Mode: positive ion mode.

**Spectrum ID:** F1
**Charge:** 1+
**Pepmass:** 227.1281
83.0495, 100 [C5H7O+];
107.0858, 62 [C8H11+];
79.0546, 62 [C6H7+];
121.1015, 61 [C9H13+];
131.0858, 59 [C10H11+];
93.0702, 59 [C7H9+];
149.0965, 59 [C10H13O+];
167.1071, 55 [C10H15O2+];
145.1015, 55 [C11H13+];
55.0549, 54 [C4H7+];
209.1181, 53 [C12H17O3+];
163.1120, 50 [C11H15O+];
191.1071, 48 [C12H15O2+];
109.0650, 42 [C7H9O+]
END
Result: Composition C12H19O4+; not identified further. Retention 196 s.

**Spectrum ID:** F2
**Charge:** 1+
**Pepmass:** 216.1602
85.0651, 100 [C5H9O+];
216.1601, 31 [C11H22NO3+ precursor];
102.0916, 25 [C5H12NO+];
84.0811, 23 [C5H10N+];
114.0915, 9 [C6H12NO+];
198.1492, 8 [C11H20NO2+];
128.0708, 6 [C6H10NO2+]
END
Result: C11H22NO3+; most likely C11H21NO3 as [M+H]+. No structure assigned. Retention 184 s.

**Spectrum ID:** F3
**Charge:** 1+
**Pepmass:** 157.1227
57.0341, 100 [C3H5O+];
139.1121, 38 [C9H15O+];
115.9643, 35;
95.0857, 27 [C7H11+];
56.9654, 20;
81.0702, 15 [C6H9+];
99.0807, 12 [C6H11O+];
97.9915, 8;
85.0650, 8 [C5H9O+];
121.1012, 7 [C9H13+];
97.0651, 7 [C6H9O+];
74.9382, 7;
93.0702, 6 [C7H9+];
69.0704, 6 [C5H9+]
END
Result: C9H17O2+; most likely C9H16O2 as [M+H]+. No structure assigned. Retention 218 s.
Structure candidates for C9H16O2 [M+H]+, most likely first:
- nonane-2,7-dione, CCC(=O)CCCCC(C)=O 0.08
- 4-methyloctane-3,6-dione, CCC(=O)CC(C)C(=O)CC 0.05
- hex-2-en-1-yl propanoate, CCCC=CCOC(=O)CC 0.04
- other 0.83

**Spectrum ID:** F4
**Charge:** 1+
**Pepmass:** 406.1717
101.0236, 100 [C4H5O3+];
144.1023, 93 [C7H14NO2+];
127.0393, 88 [C6H7O3+];
85.0288, 83 [C4H5O2+];
97.0288, 47 [C5H5O2+];
145.0501, 46 [C6H9O4+];
109.0286, 27 [C6H5O2+];
138.0555, 23 [C7H8NO2+];
119.0341, 21 [C4H7O4+];
69.0339, 17 [C4H5O+];
245.0662, 16 [C10H13O7+];
81.0339, 13 [C5H5O+];
99.0442, 13 [C5H7O2+];
156.0659, 12 [C7H10NO3+]
END
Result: Composition C17H28NO10+; not identified further. Retention 228 s.

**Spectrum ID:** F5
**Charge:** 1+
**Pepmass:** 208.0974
120.0811, 100 [C8H10N+ phenylalanine immonium];
84.9600, 28;
166.0867, 27 [C9H12NO2+];
162.0918, 12 [C10H12NO+];
125.9866, 8;
143.9973, 8
END
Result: Neutral formula C11H13NO3 ([M+H]+); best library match N-acetylphenylalanine, SMILES CC(=O)NC(Cc1ccccc1)C(=O)O. (Carboxylic acids and derivatives). Retention 164 s.

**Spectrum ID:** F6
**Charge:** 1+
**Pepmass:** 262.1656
112.0759, 100 [C6H10NO+];
262.1658, 16 [C12H24NO5+ precursor];
244.1551, 12 [C12H22NO4+];
202.1442, 10 [C10H20NO3+];
130.0866, 6 [C6H12NO2+];
226.1445, 6 [C12H20NO3+];
71.0496, 5 [C4H7O+]
END
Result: C12H24NO5+; most likely C12H23NO5 as [M+H]+. No structure assigned. Retention 110 s.

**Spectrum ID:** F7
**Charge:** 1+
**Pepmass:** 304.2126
131.0860, 100 [C10H11+];
205.1229, 66 [C13H17O2+];
111.1171, 48 [C8H15+];
145.1016, 43 [C11H13+];
97.0290, 20 [C5H5O2+];
136.0621, 18;
69.0704, 18 [C5H9+];
143.0710, 18 [C7H11O3+];
173.0972, 15 [C12H13O+];
129.0544, 15 [C6H9O3+];
241.1448, 15 [C13H21O4+];
208.8837, 14;
223.1340, 14 [C13H19O3+];
149.0968, 12 [C10H13O+]
END
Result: C15H30NO5+; most likely C15H26O5 as [M+NH4]+. No structure assigned. Retention 209 s.

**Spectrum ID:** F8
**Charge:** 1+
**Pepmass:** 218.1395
106.0501, 100 [C3H8NO3+];
95.0858, 56 [C7H11+];
60.0450, 24 [C2H6NO+];
88.0397, 11 [C3H6NO2+];
113.0965, 5 [C7H13O+]
END
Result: Composition C10H20NO4+; not identified further. Likely class: Carboxylic acids and derivatives. Retention 208 s.

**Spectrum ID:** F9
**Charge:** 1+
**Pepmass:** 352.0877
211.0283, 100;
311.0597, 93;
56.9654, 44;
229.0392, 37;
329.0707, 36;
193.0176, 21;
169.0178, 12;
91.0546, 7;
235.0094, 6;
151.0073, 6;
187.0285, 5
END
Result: Not annotated. Retention 190 s.

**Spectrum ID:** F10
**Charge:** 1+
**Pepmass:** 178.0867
160.0761, 100 [C10H10NO+];
132.0811, 18 [C9H10N+];
178.0865, 17 [C10H12NO2+ precursor];
132.0447, 8 [C8H6NO+]
END
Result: C10H12NO2+; most likely C10H11NO2 as [M+H]+. No structure assigned. Retention 123 s.
Structure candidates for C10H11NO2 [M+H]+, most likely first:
- 3-(2-hydroxyethyl)-1,3-dihydroindol-2-one, O=C1Nc2ccccc2C1CCO 0.09
- 3-hydroxy-1,3,4,5-tetrahydro-1-benzazepin-2-one, O=C1Nc2ccccc2CCC1O 0.08
- 3a-Hydroxyfuroindoline, OC12CCOC1Nc1ccccc12 0.04
- CC1c2ccccc2NC(=O)C1O (in silico) 0.03
- other 0.76

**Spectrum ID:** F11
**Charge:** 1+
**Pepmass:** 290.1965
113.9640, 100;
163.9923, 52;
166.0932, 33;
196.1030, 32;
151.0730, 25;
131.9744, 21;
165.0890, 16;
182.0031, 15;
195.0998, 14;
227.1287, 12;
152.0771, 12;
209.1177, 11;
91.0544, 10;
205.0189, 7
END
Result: Not annotated. Retention 197 s.

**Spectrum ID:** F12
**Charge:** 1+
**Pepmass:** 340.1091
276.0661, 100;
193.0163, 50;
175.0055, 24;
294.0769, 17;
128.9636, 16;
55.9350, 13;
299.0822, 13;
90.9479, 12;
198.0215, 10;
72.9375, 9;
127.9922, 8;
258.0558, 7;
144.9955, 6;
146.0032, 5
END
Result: Unassigned. Retention 108 s.

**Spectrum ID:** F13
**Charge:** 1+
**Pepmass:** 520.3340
89.0600, 100 [C4H9O2+];
133.0862, 48 [C6H13O3+];
177.1126, 10 [C8H17O4+];
87.0443, 9 [C4H7O2+]
END
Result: undecaethylene glycol, C22H46O12, [M+NH4]+, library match (level 2). SMILES OCCOCCOCCOCCOCCOCCOCCOCCOCCOCCOCCO. Belongs to Organooxygen compounds. Retention 229 s.

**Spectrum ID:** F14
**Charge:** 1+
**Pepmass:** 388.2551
89.0600, 100 [C4H9O2+];
133.0862, 59 [C6H13O3+];
371.2290, 22 [C16H35O9+];
177.1126, 16 [C8H17O4+]
END
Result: C16H34O9, seen as [M+NH4]+; assigned to Octaethylene glycol, OCCOCCOCCOCCOCCOCCOCCOCCO. Retention 163 s.
Structure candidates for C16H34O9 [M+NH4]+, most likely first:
- Octaethylene glycol, OCCOCCOCCOCCOCCOCCOCCOCCO 0.90
- other 0.10

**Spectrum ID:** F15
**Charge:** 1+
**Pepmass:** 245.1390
131.0859, 100 [C10H11+];
149.0965, 74 [C10H13O+];
145.1015, 59 [C11H13+];
191.1069, 59 [C12H15O2+];
79.0546, 48 [C6H7+];
83.0495, 47 [C5H7O+];
209.1181, 46 [C12H17O3+];
97.0286, 40 [C5H5O2+];
121.1014, 40 [C9H13+];
107.0859, 39 [C8H11+];
107.0496, 37 [C7H7O+];
81.0702, 35 [C6H9+];
109.0649, 34 [C7H9O+];
55.0549, 33 [C4H7+]
END
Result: C12H21O5+; most likely C12H20O5 as [M+H]+. No structure assigned. Retention 164 s.

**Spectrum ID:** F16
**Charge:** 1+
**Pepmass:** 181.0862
135.0807, 100 [C9H11O+];
181.0861, 69 [C10H13O3+ precursor];
125.0601, 37 [C7H9O2+];
107.0858, 32 [C8H11+];
95.0494, 19 [C6H7O+];
93.0702, 18 [C7H9+];
123.0806, 13 [C8H11O+];
111.9685, 13;
55.0549, 10 [C4H7+];
163.0759, 8 [C10H11O2+];
107.0494, 7 [C7H7O+];
117.0699, 7 [C9H9+];
91.0544, 7 [C7H7+];
137.0963, 6 [C9H13O+]
END
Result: Composition C10H13O3+; not identified further. Retention 102 s.

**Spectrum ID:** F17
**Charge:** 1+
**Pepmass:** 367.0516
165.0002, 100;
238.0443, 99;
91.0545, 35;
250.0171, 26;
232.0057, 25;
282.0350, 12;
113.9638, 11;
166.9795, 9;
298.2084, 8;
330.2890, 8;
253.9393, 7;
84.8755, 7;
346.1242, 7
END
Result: No annotation. Retention 191 s.

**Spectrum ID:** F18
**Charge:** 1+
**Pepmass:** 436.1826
174.1129, 100 [C8H16NO3+];
60.0450, 50 [C2H6NO+];
85.0287, 11 [C4H5O2+];
101.0236, 9 [C4H5O3+];
127.0395, 9 [C6H7O3+];
145.0499, 8 [C6H9O4+]
END
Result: Composition C18H30NO11+; not identified further. Retention 225 s.

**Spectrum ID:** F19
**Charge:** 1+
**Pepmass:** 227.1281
83.0494, 100 [C5H7O+];
131.0857, 59 [C10H11+];
55.0549, 56 [C4H7+];
149.0966, 47 [C10H13O+];
79.0545, 43 [C6H7+];
81.0702, 41 [C6H9+];
121.1015, 39 [C9H13+];
93.0702, 39 [C7H9+];
107.0494, 38 [C7H7O+];
209.1180, 38 [C12H17O3+];
107.0858, 36 [C8H11+];
145.1015, 35 [C11H13+];
191.1071, 32 [C12H15O2+];
163.1119, 32 [C11H15O+]
END
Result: Composition C12H19O4+; not identified further. Retention 171 s.

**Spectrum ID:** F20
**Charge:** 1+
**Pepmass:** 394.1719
132.1023, 100;
101.0236, 20 [C4H5O3+];
85.0288, 16 [C4H5O2+];
127.0392, 13 [C6H7O3+];
97.0286, 7 [C5H5O2+];
145.0502, 7 [C6H9O4+];
109.0288, 4 [C6H5O2+]
END
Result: Precursor ion composition C16H28NO10+; no structure assigned. Retention 222 s.

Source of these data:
Source given for the study: AH 48
MS platform: Q Exactive
Study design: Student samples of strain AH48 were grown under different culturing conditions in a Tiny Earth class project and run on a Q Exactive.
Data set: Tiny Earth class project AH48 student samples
